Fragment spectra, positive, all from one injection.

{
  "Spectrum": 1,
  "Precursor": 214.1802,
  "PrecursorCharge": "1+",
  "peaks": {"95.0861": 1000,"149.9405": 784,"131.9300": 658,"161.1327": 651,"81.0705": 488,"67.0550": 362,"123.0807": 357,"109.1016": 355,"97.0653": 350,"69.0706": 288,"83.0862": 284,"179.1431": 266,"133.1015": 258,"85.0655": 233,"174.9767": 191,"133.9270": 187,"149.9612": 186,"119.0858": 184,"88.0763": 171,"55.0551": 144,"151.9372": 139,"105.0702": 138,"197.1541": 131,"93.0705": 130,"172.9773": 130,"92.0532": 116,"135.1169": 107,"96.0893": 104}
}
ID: C12H24NO2+; most likely C12H20O2 as [M+NH4]+. No structure assigned. Estimated probability 0.98. RT = 3.9 min.
Annotated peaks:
  197.1541 C12H21O2+ (loss of NH3)
  179.1431 C12H19O+ (loss of H2O + NH3)
  161.1327 C12H17+ (loss of 2 H2O + NH3)
  135.1169 C10H15+ (loss of C2H9NO2)
  133.1015 C10H13+ (loss of C2H11NO2)
  119.0858 C9H11+ (loss of C3H13NO2)
  109.1016 C8H13+
  105.0702 C8H9+
  97.0653 C6H9O+
  95.0861 C7H11+
  93.0705 C7H9+
  85.0655 C5H9O+
  83.0862 C6H11+
  81.0705 C6H9+
  69.0706 C5H9+
  67.0550 C5H7+
  55.0551 C4H7+

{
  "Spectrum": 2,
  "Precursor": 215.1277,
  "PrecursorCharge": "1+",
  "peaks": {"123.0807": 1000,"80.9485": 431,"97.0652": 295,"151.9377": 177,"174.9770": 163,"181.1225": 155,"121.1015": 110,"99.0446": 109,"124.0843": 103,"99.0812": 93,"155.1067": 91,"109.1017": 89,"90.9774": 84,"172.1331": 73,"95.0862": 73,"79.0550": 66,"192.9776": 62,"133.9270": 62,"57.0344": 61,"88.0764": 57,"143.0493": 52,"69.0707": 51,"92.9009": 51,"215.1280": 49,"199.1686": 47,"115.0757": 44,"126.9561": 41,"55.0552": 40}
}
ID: C11H19O4+; most likely C11H18O4 as [M+H]+. No structure assigned. Estimated probability 0.94. RT = 3.4 min.
Annotated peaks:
  215.1280 precursor
  155.1067 C9H15O2+ (loss of C2H4O2)
  123.0807 C8H11O+ (loss of C3H8O3)
  121.1015 C9H13+ (loss of C2H6O4)
  115.0757 C6H11O2+
  109.1017 C8H13+
  99.0812 C6H11O+
  99.0446 C5H7O2+
  97.0652 C6H9O+
  95.0862 C7H11+
  79.0550 C6H7+
  69.0707 C5H9+
  57.0344 C3H5O+
  55.0552 C4H7+

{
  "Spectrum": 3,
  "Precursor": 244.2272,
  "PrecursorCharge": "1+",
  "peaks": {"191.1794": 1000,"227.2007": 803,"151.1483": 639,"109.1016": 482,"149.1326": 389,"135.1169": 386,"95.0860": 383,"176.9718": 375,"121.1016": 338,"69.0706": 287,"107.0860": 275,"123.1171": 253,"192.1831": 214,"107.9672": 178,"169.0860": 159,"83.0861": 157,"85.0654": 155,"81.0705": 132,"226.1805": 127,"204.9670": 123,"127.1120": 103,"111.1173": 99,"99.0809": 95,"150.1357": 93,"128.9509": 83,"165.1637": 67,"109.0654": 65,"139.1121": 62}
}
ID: The ion is C14H30NO2+. Estimated probability 1.00. RT = 4.9 min.
Annotated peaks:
  227.2007 C14H27O2+ (loss of NH3)
  191.1794 C14H23+ (loss of 2 H2O + NH3)
  165.1637 C12H21+ (loss of C2H9NO2)
  151.1483 C11H19+ (loss of C3H11NO2)
  149.1326 C11H17+ (loss of C3H13NO2)
  127.1120 C8H15O+
  123.1171 C9H15+
  121.1016 C9H13+
  111.1173 C8H15+
  109.1016 C8H13+
  109.0654 C7H9O+
  107.0860 C8H11+
  99.0809 C6H11O+
  95.0860 C7H11+
  85.0654 C5H9O+
  83.0861 C6H11+
  81.0705 C6H9+
  69.0706 C5H9+

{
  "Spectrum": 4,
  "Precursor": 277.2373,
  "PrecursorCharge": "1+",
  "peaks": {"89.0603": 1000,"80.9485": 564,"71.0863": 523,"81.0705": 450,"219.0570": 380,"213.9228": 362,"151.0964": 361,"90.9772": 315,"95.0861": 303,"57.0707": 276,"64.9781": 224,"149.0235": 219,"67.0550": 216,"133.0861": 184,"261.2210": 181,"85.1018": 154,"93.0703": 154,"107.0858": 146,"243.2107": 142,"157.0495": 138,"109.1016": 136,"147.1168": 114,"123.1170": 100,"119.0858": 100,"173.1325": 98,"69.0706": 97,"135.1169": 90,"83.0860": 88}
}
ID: C15H33O4+; most likely C15H32O4 as [M+H]+. No structure assigned. Estimated probability 0.96. RT = 5.1 min.
Annotated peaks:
  151.0964 C6H15O4+
  147.1168 C11H15+
  135.1169 C10H15+
  123.1170 C9H15+
  119.0858 C9H11+
  109.1016 C8H13+
  107.0858 C8H11+
  95.0861 C7H11+
  93.0703 C7H9+
  85.1018 C6H13+
  83.0860 C6H11+
  81.0705 C6H9+
  71.0863 C5H11+
  69.0706 C5H9+
  67.0550 C5H7+
  57.0707 C4H9+
Ranked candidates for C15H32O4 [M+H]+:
  2-[2-(2-nonoxyethoxy)ethoxy]ethanol, CCCCCCCCCOCCOCCOCCO 27%
  none of these 73%

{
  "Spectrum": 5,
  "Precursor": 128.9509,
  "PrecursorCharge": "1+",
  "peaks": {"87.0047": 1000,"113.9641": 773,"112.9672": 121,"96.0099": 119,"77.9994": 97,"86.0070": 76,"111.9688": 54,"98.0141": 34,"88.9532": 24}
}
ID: Unknown. RT = 4.9 min

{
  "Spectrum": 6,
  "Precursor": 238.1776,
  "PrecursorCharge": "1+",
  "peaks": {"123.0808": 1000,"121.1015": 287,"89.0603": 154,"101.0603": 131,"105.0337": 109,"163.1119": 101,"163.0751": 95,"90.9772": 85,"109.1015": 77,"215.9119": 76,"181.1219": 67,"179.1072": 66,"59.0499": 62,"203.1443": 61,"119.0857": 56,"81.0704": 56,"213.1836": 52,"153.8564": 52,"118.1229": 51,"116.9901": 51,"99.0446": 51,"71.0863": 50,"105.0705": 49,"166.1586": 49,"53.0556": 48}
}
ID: The ion is C12H25NNaO2+. Another ion of the same compound would help confirm this. Estimated probability 0.98. RT = 3.6 min.
Annotated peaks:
  166.1586 C11H20N+ (loss of CH5NaO2)
  123.0808 C8H11O+
  121.1015 C9H13+
  119.0857 C9H11+
  118.1229 C6H16NO+
  109.1015 C8H13+
  105.0705 C8H9+
  101.0603 C5H9O2+
  99.0446 C5H7O2+
  81.0704 C6H9+
  71.0863 C5H11+
  59.0499 C3H7O+

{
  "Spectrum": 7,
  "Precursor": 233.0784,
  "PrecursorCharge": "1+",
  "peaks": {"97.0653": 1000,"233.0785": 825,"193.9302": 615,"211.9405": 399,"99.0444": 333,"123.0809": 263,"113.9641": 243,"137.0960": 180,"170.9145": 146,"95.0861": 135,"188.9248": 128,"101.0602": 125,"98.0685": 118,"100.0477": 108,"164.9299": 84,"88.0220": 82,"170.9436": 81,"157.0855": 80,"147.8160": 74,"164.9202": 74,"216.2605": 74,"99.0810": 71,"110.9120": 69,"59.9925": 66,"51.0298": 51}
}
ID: The ion is C11H14NaO4+. Another ion of the same compound would help confirm this. Estimated probability 0.96. RT = 3.2 min.
Annotated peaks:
  233.0785 precursor
  157.0855 C8H13O3+ (loss of C3HNaO)
  137.0960 C9H13O+ (loss of C2HNaO3)
  123.0809 C8H11O+
  101.0602 C5H9O2+
  99.0810 C6H11O+
  99.0444 C5H7O2+
  97.0653 C6H9O+
  95.0861 C7H11+

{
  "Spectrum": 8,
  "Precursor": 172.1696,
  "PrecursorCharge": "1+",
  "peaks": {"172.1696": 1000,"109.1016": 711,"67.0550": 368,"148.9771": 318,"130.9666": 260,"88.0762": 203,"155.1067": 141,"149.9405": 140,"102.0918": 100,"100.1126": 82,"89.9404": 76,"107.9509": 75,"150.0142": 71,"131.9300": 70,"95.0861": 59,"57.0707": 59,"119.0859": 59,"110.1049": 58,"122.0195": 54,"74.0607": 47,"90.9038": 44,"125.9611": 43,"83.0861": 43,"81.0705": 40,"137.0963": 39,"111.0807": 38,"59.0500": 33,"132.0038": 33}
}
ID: C10H22NO+; most likely C10H21NO as [M+H]+. No structure assigned. Estimated probability 0.90. RT = 4.5 min.
Annotated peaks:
  172.1696 precursor
  109.1016 C8H13+ (loss of C2H9NO)
  102.0918 C5H12NO+ (loss of C5H10)
  100.1126 C6H14N+ (loss of C4H8O)
  95.0861 C7H11+ (loss of C3H11NO)
  88.0762 C4H10NO+ (loss of C6H12)
  83.0861 C6H11+ (loss of C4H11NO)
  81.0705 C6H9+ (loss of C4H13NO)
  74.0607 C3H8NO+ (loss of C7H14)
  67.0550 C5H7+
  59.0500 C3H7O+
  57.0707 C4H9+

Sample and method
Instrument: Q Exactive
Study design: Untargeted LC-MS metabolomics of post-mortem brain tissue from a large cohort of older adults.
Run type: blank
Dataset: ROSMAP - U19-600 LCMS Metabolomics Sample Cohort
Keywords: brain
Repository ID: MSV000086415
